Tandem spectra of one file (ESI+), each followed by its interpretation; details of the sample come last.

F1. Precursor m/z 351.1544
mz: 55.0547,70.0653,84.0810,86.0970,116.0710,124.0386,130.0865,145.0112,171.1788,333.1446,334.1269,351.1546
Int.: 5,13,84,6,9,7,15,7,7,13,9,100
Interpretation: Ion formula probably C17H23N2O6+. (p = 0.81). tR 0.6 min.
Peak assignments: m/z 55.0547 C4H7+; m/z 70.0653 C4H8N+; m/z 84.0810 C5H10N+; m/z 86.0970 C5H12N+; m/z 116.0710 C5H10NO2+; m/z 124.0386 C6H6NO2+; m/z 130.0865 C6H12NO2+; m/z 333.1446 C17H21N2O5+; m/z 334.1269 C17H20NO6+; m/z 351.1546 C17H23N2O6+ precursor

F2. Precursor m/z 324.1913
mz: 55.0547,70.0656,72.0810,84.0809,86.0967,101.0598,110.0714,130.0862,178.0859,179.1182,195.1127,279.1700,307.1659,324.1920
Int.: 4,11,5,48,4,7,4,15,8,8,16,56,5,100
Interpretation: Best formula C16H25N3O4 as [M+H]+; not identified further. tR 0.4 min.
Peak assignments: m/z 55.0547 C4H7+; m/z 70.0656 C4H8N+; m/z 72.0810 C4H10N+; m/z 84.0809 C5H10N+; m/z 86.0967 C5H12N+; m/z 101.0598 C5H9O2+; m/z 110.0714 C5H8N3+; m/z 130.0862 C6H12NO2+; m/z 178.0859 C10H12NO2+; m/z 179.1182 C10H15N2O+; m/z 195.1127 C10H15N2O2+; m/z 279.1700 C15H23N2O3+; m/z 307.1659 C16H23N2O4+; m/z 324.1920 C16H26N3O4+ precursor

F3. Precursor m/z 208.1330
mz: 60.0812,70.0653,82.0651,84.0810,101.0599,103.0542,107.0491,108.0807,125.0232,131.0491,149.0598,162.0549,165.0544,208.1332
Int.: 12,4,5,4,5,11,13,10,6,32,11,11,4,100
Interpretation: Composition C12H18NO2+; not identified further. (p = 0.99). tR 0.6 min.
Ranked candidates: Phenylalanine betaine, C[N+](C)(C)C(Cc1ccccc1)C(=O)[O-] as [M+H]+: 25%; Isopropyl cinnamate, CC(C)OC(=O)C=Cc1ccccc1 as [M+NH4]+: 3%; not listed: 72%
Peak assignments: m/z 60.0812 C3H10N+; m/z 70.0653 C4H8N+; m/z 82.0651 C5H8N+; m/z 84.0810 C5H10N+; m/z 101.0599 C5H9O2+; m/z 103.0542 C8H7+; m/z 107.0491 C7H7O+; m/z 108.0807 C7H10N+; m/z 131.0491 C9H7O+; m/z 149.0598 C9H9O2+; m/z 208.1332 C12H18NO2+ precursor

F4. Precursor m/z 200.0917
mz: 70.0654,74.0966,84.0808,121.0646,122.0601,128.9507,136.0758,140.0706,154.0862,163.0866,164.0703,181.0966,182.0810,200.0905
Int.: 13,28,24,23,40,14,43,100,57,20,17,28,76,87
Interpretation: Composition C9H14NO4+; not identified further. (p = 1.00). tR 0.5 min.
Peak assignments: m/z 70.0654 C4H8N+; m/z 84.0808 C5H10N+; m/z 121.0646 C8H9O+; m/z 122.0601 C7H8NO+; m/z 136.0758 C8H10NO+; m/z 140.0706 C7H10NO2+; m/z 154.0862 C8H12NO2+; m/z 164.0703 C9H10NO2+; m/z 182.0810 C9H12NO3+; m/z 200.0905 C9H14NO4+ precursor

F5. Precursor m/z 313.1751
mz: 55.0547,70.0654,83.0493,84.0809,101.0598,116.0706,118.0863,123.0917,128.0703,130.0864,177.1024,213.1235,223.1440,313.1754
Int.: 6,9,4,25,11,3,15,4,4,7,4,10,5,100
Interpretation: Ion formula probably C15H25N2O5+. (p = 0.50). tR 0.4 min.
Peak assignments: m/z 55.0547 C4H7+; m/z 70.0654 C4H8N+; m/z 83.0493 C5H7O+; m/z 84.0809 C5H10N+; m/z 101.0598 C5H9O2+; m/z 116.0706 C5H10NO2+; m/z 118.0863 C5H12NO2+; m/z 123.0917 C7H11N2+; m/z 128.0703 C6H10NO2+; m/z 130.0864 C6H12NO2+; m/z 177.1024 C10H13N2O+; m/z 213.1235 C10H17N2O3+; m/z 223.1440 C12H19N2O2+; m/z 313.1754 C15H25N2O5+ precursor

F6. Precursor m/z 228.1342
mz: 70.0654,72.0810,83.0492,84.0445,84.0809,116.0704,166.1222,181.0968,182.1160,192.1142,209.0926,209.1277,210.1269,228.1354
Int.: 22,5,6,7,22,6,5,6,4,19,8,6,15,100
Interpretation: Composition C10H18N3O3+; not identified further. This ion alone may not settle the call. (p = 0.91). tR 0.5 min.
Peak assignments: m/z 70.0654 C4H8N+; m/z 72.0810 C4H10N+; m/z 83.0492 C5H7O+; m/z 84.0445 C4H6NO+; m/z 84.0809 C5H10N+; m/z 116.0704 C5H10NO2+; m/z 181.0968 C9H13N2O2+; m/z 192.1142 C10H14N3O+; m/z 228.1354 C10H18N3O3+ precursor

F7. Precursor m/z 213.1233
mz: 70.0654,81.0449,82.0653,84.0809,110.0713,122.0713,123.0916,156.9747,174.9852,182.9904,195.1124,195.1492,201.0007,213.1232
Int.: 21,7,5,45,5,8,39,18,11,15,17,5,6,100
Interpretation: Composition C10H17N2O3+; not identified further. (p = 0.99). tR 0.3 min.
Ranked candidates for C10H16N2O3 [M+H]+: Pro-Pro, O=C(O)C1CCCN1C(=O)C1CCCN1: 35%; not listed: 65%
Peak assignments: m/z 70.0654 C4H8N+; m/z 81.0449 C4H5N2+; m/z 82.0653 C5H8N+; m/z 84.0809 C5H10N+; m/z 123.0916 C7H11N2+; m/z 195.1124 C10H15N2O2+; m/z 213.1232 C10H17N2O3+ precursor

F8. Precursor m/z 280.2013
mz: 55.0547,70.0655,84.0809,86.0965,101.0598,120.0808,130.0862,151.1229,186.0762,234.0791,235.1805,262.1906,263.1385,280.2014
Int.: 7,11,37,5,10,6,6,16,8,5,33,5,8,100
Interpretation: Ion formula probably C15H26N3O2+. (p = 0.61). tR 0.4 min.
Peak assignments: m/z 55.0547 C4H7+; m/z 70.0655 C4H8N+; m/z 84.0809 C5H10N+; m/z 86.0965 C5H12N+; m/z 101.0598 C5H9O2+; m/z 120.0808 C8H10N+; m/z 130.0862 C6H12NO2+; m/z 151.1229 C9H15N2+; m/z 235.1805 C14H23N2O+; m/z 262.1906 C15H24N3O+; m/z 280.2014 C15H26N3O2+ precursor

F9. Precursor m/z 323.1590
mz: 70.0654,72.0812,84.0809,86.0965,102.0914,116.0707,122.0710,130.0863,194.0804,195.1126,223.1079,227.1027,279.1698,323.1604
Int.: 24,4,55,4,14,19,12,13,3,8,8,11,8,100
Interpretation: Composition C16H23N2O5+; not identified further. (p = 0.91). tR 0.5 min.
Ranked candidates for C16H24N2O6 [M+H-H2O]+: Miridesap, O=C(O)C1CCCN1C(=O)CCCCC(=O)N1CCCC1C(=O)O: 30%; not listed: 70%
Peak assignments: m/z 70.0654 C4H8N+; m/z 72.0812 C4H10N+; m/z 84.0809 C5H10N+; m/z 86.0965 C5H12N+; m/z 102.0914 C5H12NO+; m/z 116.0707 C5H10NO2+; m/z 130.0863 C6H12NO2+; m/z 194.0804 C10H12NO3+; m/z 195.1126 C10H15N2O2+; m/z 223.1079 C11H15N2O3+; m/z 227.1027 C10H15N2O4+; m/z 279.1698 C15H23N2O3+; m/z 323.1604 C16H23N2O5+ precursor

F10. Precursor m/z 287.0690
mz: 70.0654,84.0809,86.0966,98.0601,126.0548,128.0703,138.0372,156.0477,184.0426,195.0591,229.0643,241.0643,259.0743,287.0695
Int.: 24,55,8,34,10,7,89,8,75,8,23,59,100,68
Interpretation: Composition C11H15N2O5S+; not identified further. (p = 0.99). tR 0.6 min.
Peak assignments: m/z 70.0654 C4H8N+; m/z 84.0809 C5H10N+; m/z 86.0966 C5H12N+; m/z 98.0601 C5H8NO+; m/z 126.0548 C6H8NO2+; m/z 128.0703 C6H10NO2+; m/z 138.0372 C7H8NS+; m/z 156.0477 C7H10NOS+; m/z 184.0426 C8H10NO2S+; m/z 195.0591 C9H11N2OS+; m/z 229.0643 C9H13N2O3S+; m/z 241.0643 C10H13N2O3S+; m/z 259.0743 C10H15N2O4S+; m/z 287.0695 C11H15N2O5S+ precursor

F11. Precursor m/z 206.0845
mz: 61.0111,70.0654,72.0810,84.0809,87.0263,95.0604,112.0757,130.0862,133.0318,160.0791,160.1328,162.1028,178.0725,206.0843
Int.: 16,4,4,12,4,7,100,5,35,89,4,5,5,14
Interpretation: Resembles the [M+H]+ spectrum of Methionine (CSCCC(N)C(=O)O, m/z 150.0583); the precursor differs by +C3H4O. Formula C8H15NO3S, [M+H]+. The scaffold is a hypothesis. tR 0.4 min.
Peak assignments: m/z 61.0111 C2H5S+; m/z 70.0654 C4H8N+; m/z 87.0263 C4H7S+; m/z 112.0757 C6H10NO+; m/z 133.0318 C5H9O2S+; m/z 160.0791 C7H14NOS+; m/z 206.0843 C8H16NO3S+ precursor

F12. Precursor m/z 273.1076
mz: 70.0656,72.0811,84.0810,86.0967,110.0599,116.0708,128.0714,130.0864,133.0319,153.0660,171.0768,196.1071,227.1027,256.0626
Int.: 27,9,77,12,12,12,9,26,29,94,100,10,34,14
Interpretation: Likely formula C11H16N2O6 ([M+H]+, ion C11H17N2O6+). (p = 0.92). tR 0.6 min.
Peak assignments: m/z 70.0656 C4H8N+; m/z 72.0811 C4H10N+; m/z 84.0810 C5H10N+; m/z 86.0967 C5H12N+; m/z 110.0599 C6H8NO+; m/z 116.0708 C5H10NO2+; m/z 128.0714 C6H10NO2+; m/z 130.0864 C6H12NO2+; m/z 153.0660 C7H9N2O2+; m/z 171.0768 C7H11N2O3+; m/z 227.1027 C10H15N2O4+

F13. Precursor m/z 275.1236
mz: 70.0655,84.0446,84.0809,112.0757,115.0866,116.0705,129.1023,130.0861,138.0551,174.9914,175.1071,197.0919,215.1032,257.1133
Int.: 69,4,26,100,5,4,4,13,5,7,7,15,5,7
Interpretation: Likely formula C11H18N2O6 ([M+H]+, ion C11H19N2O6+). (p = 0.98). tR 0.4 min.
Ranked candidates for C11H18N2O6 [M+H]+: CC(=O)NCCCC(NC(=O)CCC(=O)O)C(=O)O (in silico): 9%; CC(=O)NC(CCCNC(=O)CCC(=O)O)C(=O)O (in silico): 6%; not listed: 85%
Peak assignments: m/z 70.0655 C4H8N+; m/z 84.0446 C4H6NO+; m/z 84.0809 C5H10N+; m/z 112.0757 C6H10NO+; m/z 115.0866 C5H11N2O+; m/z 116.0705 C5H10NO2+; m/z 129.1023 C6H13N2O+; m/z 130.0861 C6H12NO2+; m/z 138.0551 C7H8NO2+; m/z 175.1071 C7H15N2O3+; m/z 197.0919 C9H13N2O3+; m/z 215.1032 C9H15N2O4+; m/z 257.1133 C11H17N2O5+

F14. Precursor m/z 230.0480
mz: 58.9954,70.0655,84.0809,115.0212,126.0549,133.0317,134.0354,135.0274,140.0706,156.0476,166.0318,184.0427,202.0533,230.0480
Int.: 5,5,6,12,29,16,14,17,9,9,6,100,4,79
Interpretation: Ion formula probably C9H12NO4S+. (p = 0.77). tR 0.6 min.
Peak assignments: m/z 58.9954 C2H3S+; m/z 70.0655 C4H8N+; m/z 84.0809 C5H10N+; m/z 115.0212 C5H7OS+; m/z 126.0549 C6H8NO2+; m/z 133.0317 C5H9O2S+; m/z 134.0354 C8H6O2+•; m/z 140.0706 C7H10NO2+; m/z 156.0476 C7H10NOS+; m/z 166.0318 C8H8NOS+; m/z 184.0427 C8H10NO2S+; m/z 202.0533 C8H12NO3S+; m/z 230.0480 C9H12NO4S+ precursor

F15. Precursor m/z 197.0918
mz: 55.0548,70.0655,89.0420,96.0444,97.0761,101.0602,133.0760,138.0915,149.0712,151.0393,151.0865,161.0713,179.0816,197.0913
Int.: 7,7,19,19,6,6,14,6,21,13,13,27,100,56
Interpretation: Composition C9H13N2O3+; not identified further. (p = 1.00). tR 0.7 min.
Peak assignments: m/z 55.0548 C4H7+; m/z 70.0655 C4H8N+; m/z 96.0444 C5H6NO+; m/z 97.0761 C5H9N2+; m/z 101.0602 C5H9O2+; m/z 133.0760 C8H9N2+; m/z 138.0915 C8H12NO+; m/z 149.0712 C8H9N2O+; m/z 151.0393 C8H7O3+; m/z 151.0865 C8H11N2O+; m/z 161.0713 C9H9N2O+; m/z 179.0816 C9H11N2O2+; m/z 197.0913 C9H13N2O3+ precursor

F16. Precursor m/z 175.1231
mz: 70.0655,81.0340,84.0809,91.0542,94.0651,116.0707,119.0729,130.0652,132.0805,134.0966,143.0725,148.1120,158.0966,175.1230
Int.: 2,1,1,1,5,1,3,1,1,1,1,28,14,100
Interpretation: Likely formula C11H14N2 ([M+H]+, ion C11H15N2+). (p = 0.87). tR 0.6 min.
Peak assignments: m/z 70.0655 C4H8N+; m/z 94.0651 C6H8N+; m/z 148.1120 C10H14N+; m/z 158.0966 C11H12N+; m/z 175.1230 C11H15N2+ precursor

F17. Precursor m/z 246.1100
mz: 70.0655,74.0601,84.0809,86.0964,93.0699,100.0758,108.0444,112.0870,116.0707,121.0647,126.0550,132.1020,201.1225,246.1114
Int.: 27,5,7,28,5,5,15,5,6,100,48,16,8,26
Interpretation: Composition C14H16NO3+; not identified further. (p = 0.91). tR 0.6 min.
Peak assignments: m/z 70.0655 C4H8N+; m/z 74.0601 C3H8NO+; m/z 84.0809 C5H10N+; m/z 93.0699 C7H9+; m/z 100.0758 C5H10NO+; m/z 108.0444 C6H6NO+; m/z 116.0707 C5H10NO2+; m/z 121.0647 C8H9O+; m/z 126.0550 C6H8NO2+; m/z 246.1114 C14H16NO3+ precursor

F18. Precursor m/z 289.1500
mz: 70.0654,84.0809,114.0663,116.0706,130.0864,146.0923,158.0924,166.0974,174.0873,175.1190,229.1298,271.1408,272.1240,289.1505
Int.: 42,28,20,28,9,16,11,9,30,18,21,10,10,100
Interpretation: Ion formula probably C11H21N4O5+. This ion alone may not settle the call. (p = 0.57). tR 0.3 min.
Peak assignments: m/z 70.0654 C4H8N+; m/z 84.0809 C5H10N+; m/z 114.0663 C4H8N3O+; m/z 116.0706 C5H10NO2+; m/z 130.0864 C6H12NO2+; m/z 146.0923 C5H12N3O2+; m/z 158.0924 C6H12N3O2+; m/z 166.0974 C8H12N3O+; m/z 174.0873 C6H12N3O3+; m/z 175.1190 C6H15N4O2+; m/z 229.1298 C9H17N4O3+; m/z 271.1408 C11H19N4O4+; m/z 272.1240 C11H18N3O5+; m/z 289.1505 C11H21N4O5+ precursor

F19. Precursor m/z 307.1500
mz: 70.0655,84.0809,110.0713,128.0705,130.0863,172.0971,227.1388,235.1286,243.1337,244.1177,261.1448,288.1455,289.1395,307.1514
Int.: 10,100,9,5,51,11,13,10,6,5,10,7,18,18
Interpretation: Likely formula C12H22N2O7 ([M+H]+, ion C12H23N2O7+). Likely class: Carboxylic acids and derivatives. (p = 0.98). tR 0.3 min.
Peak assignments: m/z 70.0655 C4H8N+; m/z 84.0809 C5H10N+; m/z 128.0705 C6H10NO2+; m/z 130.0863 C6H12NO2+; m/z 172.0971 C8H14NO3+; m/z 227.1388 C11H19N2O3+; m/z 235.1286 C9H19N2O5+; m/z 243.1337 C11H19N2O4+; m/z 244.1177 C11H18NO5+; m/z 261.1448 C11H21N2O5+; m/z 289.1395 C12H21N2O6+; m/z 307.1514 C12H23N2O7+ precursor

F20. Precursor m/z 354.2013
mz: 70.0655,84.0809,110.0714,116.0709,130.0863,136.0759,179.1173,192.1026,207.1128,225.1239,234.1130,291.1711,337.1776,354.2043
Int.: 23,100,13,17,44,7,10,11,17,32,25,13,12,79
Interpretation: Ion formula probably C17H28N3O5+. (p = 0.53). tR 0.4 min.
Peak assignments: m/z 70.0655 C4H8N+; m/z 84.0809 C5H10N+; m/z 110.0714 C5H8N3+; m/z 116.0709 C5H10NO2+; m/z 130.0863 C6H12NO2+; m/z 136.0759 C8H10NO+; m/z 179.1173 C10H15N2O+; m/z 192.1026 C11H14NO2+; m/z 207.1128 C11H15N2O2+; m/z 225.1239 C11H17N2O3+; m/z 234.1130 C13H16NO3+; m/z 291.1711 C16H23N2O3+; m/z 337.1776 C17H25N2O5+; m/z 354.2043 C17H28N3O5+ precursor

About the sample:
Sample origin: Rattus norvegicus
Mass spectrometer: Q Exactive
Preparation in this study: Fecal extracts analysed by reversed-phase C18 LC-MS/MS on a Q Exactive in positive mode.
Treatment: prebiotic diet
Material: feces
Dataset: ONR Primary - Rat - fecal
Repository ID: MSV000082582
